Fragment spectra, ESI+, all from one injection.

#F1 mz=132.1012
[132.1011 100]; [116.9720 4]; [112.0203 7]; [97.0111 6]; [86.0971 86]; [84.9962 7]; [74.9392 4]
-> Ion C6H14NO2+, likely [M+H]+ of C6H13NO2; structure open. Likely class: Carboxylic acids and derivatives. Estimated probability 0.99. It comes off at 11.7 min.
Candidates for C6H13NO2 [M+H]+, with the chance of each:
Leucine, CC(C)CC(N)C(=O)O 28%
Isoleucine, CCC(C)C(N)C(=O)O 8%
other 64%
Peaks:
86.0971 C5H12N+ (CH2O2 lost)
132.1011 C6H14NO2+ precursor

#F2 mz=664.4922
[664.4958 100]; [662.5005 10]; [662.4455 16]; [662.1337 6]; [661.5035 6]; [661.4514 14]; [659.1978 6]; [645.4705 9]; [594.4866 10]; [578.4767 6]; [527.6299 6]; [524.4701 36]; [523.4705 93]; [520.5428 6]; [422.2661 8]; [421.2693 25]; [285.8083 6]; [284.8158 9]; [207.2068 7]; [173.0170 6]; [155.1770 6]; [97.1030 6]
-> phosphatidylethanolamine; PE 30:0; C35H70NO8P; [M+H]+. Only the total of carbons and double bonds is known. It comes off at 12.9 min.
Peaks:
421.2693 C21H42O6P+
422.2661 C20H41NO6P+
523.4705 C33H63O4+
524.4701 C32H62NO4+
578.4767 C35H64NO5+ (H7O3P lost)
594.4866 C32H69NO6P+ (C3H2O2 lost)
664.4958 C35H71NO8P+ precursor

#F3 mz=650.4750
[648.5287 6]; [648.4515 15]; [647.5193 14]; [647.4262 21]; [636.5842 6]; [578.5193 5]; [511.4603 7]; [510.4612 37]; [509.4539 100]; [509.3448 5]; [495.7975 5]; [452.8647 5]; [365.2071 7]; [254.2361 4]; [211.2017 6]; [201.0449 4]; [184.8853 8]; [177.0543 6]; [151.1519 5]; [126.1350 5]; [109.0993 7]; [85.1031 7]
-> Lipid: PE 29:0 (C34H68NO8P, [M+H]+). It comes off at 12.2 min.
Peaks:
177.0543 C10H9O3+
365.2071 C17H34O6P+
509.4539 C32H61O4+

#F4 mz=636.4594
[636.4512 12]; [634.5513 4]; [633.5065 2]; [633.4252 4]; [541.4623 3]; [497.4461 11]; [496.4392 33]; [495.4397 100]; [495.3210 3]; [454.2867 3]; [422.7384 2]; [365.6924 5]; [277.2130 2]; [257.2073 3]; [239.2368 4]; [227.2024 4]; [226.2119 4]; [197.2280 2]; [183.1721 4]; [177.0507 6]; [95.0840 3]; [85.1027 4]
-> [M+H]+ of PE 28:0, C33H66NO8P (rule-based lipid annotation). Only the total of carbons and double bonds is known. It comes off at 11.9 min.
Peaks:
239.2368 C16H31O+
495.4397 C31H59O4+

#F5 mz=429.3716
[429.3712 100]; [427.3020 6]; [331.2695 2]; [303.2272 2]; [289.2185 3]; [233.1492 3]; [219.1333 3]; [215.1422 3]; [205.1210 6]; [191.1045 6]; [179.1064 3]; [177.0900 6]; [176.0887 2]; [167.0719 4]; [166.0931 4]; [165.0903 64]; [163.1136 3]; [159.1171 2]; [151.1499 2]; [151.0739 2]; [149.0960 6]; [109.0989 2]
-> Ion formula C29H49O2+; adduct and structure open. Estimated probability 0.99. It comes off at 12.9 min.
Peaks:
149.0960 C10H13O+
165.0903 C10H13O2+
177.0900 C11H13O2+
179.1064 C11H15O2+
205.1210 C13H17O2+
215.1422 C15H19O+

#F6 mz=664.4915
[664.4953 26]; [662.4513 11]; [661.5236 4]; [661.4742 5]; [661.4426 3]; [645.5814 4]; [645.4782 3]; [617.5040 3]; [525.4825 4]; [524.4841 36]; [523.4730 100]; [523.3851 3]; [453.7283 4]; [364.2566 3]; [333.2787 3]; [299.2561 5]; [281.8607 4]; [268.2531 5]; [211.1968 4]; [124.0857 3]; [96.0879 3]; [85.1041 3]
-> Lipid: PE 30:0 (C35H70NO8P, [M+H]+). Only the total of carbons and double bonds is known. It comes off at 12.6 min.
Peaks:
299.2561 C18H35O3+
523.4730 C33H63O4+
664.4953 C35H71NO8P+ precursor

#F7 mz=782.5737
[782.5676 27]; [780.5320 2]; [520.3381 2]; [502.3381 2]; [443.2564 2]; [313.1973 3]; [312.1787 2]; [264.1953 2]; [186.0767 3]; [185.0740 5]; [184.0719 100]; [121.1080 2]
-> Unassigned. It comes off at 10.4 min.

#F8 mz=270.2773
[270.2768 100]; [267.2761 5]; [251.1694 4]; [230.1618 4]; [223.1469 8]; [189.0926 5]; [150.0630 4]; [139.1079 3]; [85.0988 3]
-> Unassigned. It comes off at 10.3 min.

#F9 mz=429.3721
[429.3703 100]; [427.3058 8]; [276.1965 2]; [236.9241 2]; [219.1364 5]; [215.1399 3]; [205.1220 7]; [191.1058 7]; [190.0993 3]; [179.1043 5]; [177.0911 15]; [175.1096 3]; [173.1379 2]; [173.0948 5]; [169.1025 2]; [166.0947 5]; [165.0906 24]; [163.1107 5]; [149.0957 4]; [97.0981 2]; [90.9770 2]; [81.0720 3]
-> Ion formula C29H49O2+; adduct and structure open. Estimated probability 0.96. It comes off at 12.7 min.
Peaks:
149.0957 C10H13O+
163.1107 C11H15O+
165.0906 C10H13O2+
177.0911 C11H13O2+
190.0993 C12H14O2+•
191.1058 C12H15O2+
205.1220 C13H17O2+
219.1364 C14H19O2+
429.3703 C29H49O2+ precursor

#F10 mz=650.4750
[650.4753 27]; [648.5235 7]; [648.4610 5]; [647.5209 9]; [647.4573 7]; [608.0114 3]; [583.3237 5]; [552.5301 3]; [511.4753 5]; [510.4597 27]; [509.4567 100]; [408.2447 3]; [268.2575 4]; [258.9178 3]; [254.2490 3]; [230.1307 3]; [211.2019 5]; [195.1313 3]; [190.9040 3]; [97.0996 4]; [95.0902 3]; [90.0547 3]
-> [M+H]+ of PE 29:0, C34H68NO8P (rule-based lipid annotation). It comes off at 12.3 min.
Peaks:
509.4567 C32H61O4+
511.4753 C32H63O4+
650.4753 C34H69NO8P+ precursor

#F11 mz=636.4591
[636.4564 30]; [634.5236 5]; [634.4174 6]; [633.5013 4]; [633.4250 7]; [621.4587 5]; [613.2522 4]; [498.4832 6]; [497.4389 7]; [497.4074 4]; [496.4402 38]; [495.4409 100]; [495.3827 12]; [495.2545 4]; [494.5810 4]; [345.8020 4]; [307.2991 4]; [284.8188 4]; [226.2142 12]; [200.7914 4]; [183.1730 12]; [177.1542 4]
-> PE 28:0, C33H66NO8P, [M+H]+; phosphatidylethanolamine by its class-specific fragments. Sum composition; the individual chains are not resolved. It comes off at 11.9 min.
Peaks:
183.1730 C12H23O+
495.3827 C26H56O6P+
495.4409 C31H59O4+
636.4564 C33H67NO8P+ precursor

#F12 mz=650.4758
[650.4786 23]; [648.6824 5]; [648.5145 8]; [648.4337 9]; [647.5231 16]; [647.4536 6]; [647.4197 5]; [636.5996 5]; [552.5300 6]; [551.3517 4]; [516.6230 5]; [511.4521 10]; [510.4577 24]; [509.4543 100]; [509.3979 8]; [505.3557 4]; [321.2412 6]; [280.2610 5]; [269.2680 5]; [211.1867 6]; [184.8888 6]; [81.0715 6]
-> PE 29:0, C34H68NO8P, [M+H]+; phosphatidylethanolamine by its class-specific fragments. It comes off at 12.2 min.
Peaks:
321.2412 C20H33O3+
509.3979 C27H58O6P+
509.4543 C32H61O4+
650.4786 C34H69NO8P+ precursor

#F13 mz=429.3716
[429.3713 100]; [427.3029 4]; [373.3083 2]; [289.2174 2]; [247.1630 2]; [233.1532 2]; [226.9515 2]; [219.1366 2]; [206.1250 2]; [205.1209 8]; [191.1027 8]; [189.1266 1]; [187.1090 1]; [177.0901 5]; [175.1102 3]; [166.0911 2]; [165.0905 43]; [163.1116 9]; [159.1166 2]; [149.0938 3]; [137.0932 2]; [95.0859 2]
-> Ion formula C29H49O2+; adduct and structure open. Likely class: Prenol lipids. Estimated probability 0.99. It comes off at 12.9 min.
Peaks:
95.0859 C7H11+
159.1166 C12H15+
163.1116 C11H15O+
165.0905 C10H13O2+
177.0901 C11H13O2+
205.1209 C13H17O2+
219.1366 C14H19O2+
233.1532 C15H21O2+
373.3083 C25H41O2+ (C4H8 lost)
429.3713 C29H49O2+ precursor

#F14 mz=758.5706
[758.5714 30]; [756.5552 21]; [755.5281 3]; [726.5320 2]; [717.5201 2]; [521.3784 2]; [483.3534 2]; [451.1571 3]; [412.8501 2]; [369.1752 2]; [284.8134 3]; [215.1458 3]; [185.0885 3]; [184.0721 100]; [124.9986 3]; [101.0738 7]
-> phosphatidylcholine; PC 34:2; C42H80NO8P; [M+H]+. It comes off at 12.0 min.
Peaks:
184.0721 C5H15NO4P+
758.5714 C42H81NO8P+ precursor

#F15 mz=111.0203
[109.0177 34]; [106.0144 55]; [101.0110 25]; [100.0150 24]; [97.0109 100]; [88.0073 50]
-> Unknown. It comes off at 12.7 min.

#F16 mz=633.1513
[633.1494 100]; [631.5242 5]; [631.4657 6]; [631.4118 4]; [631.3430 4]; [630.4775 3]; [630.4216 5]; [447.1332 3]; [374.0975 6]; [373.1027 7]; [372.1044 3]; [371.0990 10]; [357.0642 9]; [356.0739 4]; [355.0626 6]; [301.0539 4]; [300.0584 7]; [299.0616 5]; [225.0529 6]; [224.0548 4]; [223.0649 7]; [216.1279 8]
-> No annotation. It comes off at 11.4 min.

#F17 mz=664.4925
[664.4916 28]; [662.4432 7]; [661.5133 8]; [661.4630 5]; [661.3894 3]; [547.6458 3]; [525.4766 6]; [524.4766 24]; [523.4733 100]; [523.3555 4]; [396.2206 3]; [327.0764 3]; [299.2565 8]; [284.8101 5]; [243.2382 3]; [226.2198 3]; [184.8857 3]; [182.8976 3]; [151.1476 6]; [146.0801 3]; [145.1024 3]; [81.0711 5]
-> Level 3: PE 30:0 | C35H70NO8P | [M+H]+. It comes off at 12.7 min.
Peaks:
151.1476 C11H19+
299.2565 C18H35O3+
523.4733 C33H63O4+
664.4916 C35H71NO8P+ precursor

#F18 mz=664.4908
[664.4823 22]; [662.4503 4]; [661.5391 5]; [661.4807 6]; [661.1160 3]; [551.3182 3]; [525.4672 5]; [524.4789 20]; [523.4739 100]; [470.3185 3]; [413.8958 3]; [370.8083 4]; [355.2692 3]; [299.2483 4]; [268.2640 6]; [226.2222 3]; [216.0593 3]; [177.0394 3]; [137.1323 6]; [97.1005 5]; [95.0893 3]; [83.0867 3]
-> Fragments are those of a phosphatidylethanolamine. Mass fits PE 30:0, C35H70NO8P, as [M+H]+. It comes off at 12.6 min.
Peaks:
97.1005 C7H13+
137.1323 C10H17+
268.2640 C17H34NO+
523.4739 C33H63O4+

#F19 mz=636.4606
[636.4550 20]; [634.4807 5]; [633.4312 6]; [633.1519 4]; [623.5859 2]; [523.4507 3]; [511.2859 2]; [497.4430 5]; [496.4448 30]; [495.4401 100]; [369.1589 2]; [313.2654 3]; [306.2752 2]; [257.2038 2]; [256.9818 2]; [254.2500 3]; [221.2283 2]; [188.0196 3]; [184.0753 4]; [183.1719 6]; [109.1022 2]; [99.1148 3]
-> [M+H]+ of PE 28:0, C33H66NO8P (rule-based lipid annotation). It comes off at 11.9 min.
Peaks:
495.4401 C31H59O4+
636.4550 C33H67NO8P+ precursor

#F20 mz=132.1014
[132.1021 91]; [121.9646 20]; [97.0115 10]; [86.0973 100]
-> Ion C6H14NO2+, likely [M+H]+ of C6H13NO2; structure open. Likely class: Carboxylic acids and derivatives. Estimated probability 0.98. It comes off at 13.4 min.
Candidates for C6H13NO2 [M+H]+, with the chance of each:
Isoleucine, CCC(C)C(N)C(=O)O 30%
Leucine, CC(C)CC(N)C(=O)O 5%
other 65%
Peaks:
86.0973 C5H12N+ (CH2O2 lost)
132.1021 C6H14NO2+ precursor

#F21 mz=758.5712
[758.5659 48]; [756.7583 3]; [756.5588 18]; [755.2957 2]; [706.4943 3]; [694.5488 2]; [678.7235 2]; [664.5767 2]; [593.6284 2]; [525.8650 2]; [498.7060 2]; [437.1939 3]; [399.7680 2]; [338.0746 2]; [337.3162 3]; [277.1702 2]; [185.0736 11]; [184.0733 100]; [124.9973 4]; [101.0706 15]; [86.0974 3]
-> Fragments are those of a phosphatidylcholine. Mass fits PC 34:2, C42H80NO8P, as [M+H]+. Sum composition; the individual chains are not resolved. It comes off at 12.0 min.
Peaks:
184.0733 C5H15NO4P+
758.5659 C42H81NO8P+ precursor

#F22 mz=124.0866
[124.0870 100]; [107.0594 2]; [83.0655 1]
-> Ion C6H10N3+, likely [M+H]+ of C6H9N3; structure open. Likely class: Diazines. Estimated probability 0.97. It comes off at 12.4 min.
Candidates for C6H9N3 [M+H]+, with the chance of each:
2-amino-4,6-dimethylpyrimidine, Cc1cc(C)nc(N)n1 29%
2,5-dimethylpyrimidin-4-amine, Cc1ncc(C)c(N)n1 7%
Cyanomethine, Cc1cc(N)nc(C)n1 4%
other 60%
Peaks:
107.0594 C6H7N2+ (NH3 lost)
124.0870 C6H10N3+ precursor

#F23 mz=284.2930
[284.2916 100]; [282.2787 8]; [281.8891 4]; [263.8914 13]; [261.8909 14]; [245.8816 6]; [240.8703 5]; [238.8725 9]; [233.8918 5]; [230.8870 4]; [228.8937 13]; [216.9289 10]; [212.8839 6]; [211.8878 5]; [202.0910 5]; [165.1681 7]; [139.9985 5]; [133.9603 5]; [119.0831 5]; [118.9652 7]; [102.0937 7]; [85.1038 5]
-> Unassigned. It comes off at 11.5 min.

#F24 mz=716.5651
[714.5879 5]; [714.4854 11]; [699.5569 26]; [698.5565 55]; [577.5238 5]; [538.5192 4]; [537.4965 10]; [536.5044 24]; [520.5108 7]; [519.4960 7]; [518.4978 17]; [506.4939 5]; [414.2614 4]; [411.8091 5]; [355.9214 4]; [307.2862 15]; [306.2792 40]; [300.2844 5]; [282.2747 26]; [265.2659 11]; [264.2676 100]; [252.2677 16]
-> Ion C40H78NO9+, likely [M+H]+ of C40H77NO9; structure open. Estimated probability 0.95. It comes off at 12.3 min.
Peaks:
252.2677 C17H34N+
264.2676 C18H34N+
306.2792 C20H36NO+
506.4939 C33H64NO2+
520.5108 C34H66NO2+
536.5044 C34H66NO3+
538.5192 C34H68NO3+
698.5565 C40H76NO8+ (H2O lost)

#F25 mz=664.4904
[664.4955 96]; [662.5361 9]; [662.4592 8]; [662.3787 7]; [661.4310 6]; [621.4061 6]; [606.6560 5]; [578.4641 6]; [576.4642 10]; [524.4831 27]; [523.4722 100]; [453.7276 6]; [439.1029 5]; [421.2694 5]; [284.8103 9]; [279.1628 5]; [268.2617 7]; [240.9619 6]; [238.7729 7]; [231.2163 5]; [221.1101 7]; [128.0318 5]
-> PE 30:0, C35H70NO8P, [M+H]+; phosphatidylethanolamine by its class-specific fragments. It comes off at 12.9 min.
Peaks:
268.2617 C17H34NO+
421.2694 C21H42O6P+
523.4722 C33H63O4+
576.4642 C35H62NO5+ (H9O3P lost)
664.4955 C35H71NO8P+ precursor

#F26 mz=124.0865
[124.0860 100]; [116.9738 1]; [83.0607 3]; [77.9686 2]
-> Ion formula C6H10N3+; adduct and structure open. Estimated probability 0.98. It comes off at 12.4 min.
Peaks:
83.0607 C4H7N2+ (C2H3N lost)
124.0860 C6H10N3+ precursor

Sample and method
Species: Mus musculus
MS platform: maXis
Preparation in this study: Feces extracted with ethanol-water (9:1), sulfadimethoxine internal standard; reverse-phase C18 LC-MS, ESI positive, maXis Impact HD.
Time: 6 months
Method: reverse phase C18, ESI positive, maXis Impact HD
Strain: C57Bl/6
Extract: ethanol-water (9:1)
Treatment: normal chow diet
Antibiotics: none
Material: feces
Study: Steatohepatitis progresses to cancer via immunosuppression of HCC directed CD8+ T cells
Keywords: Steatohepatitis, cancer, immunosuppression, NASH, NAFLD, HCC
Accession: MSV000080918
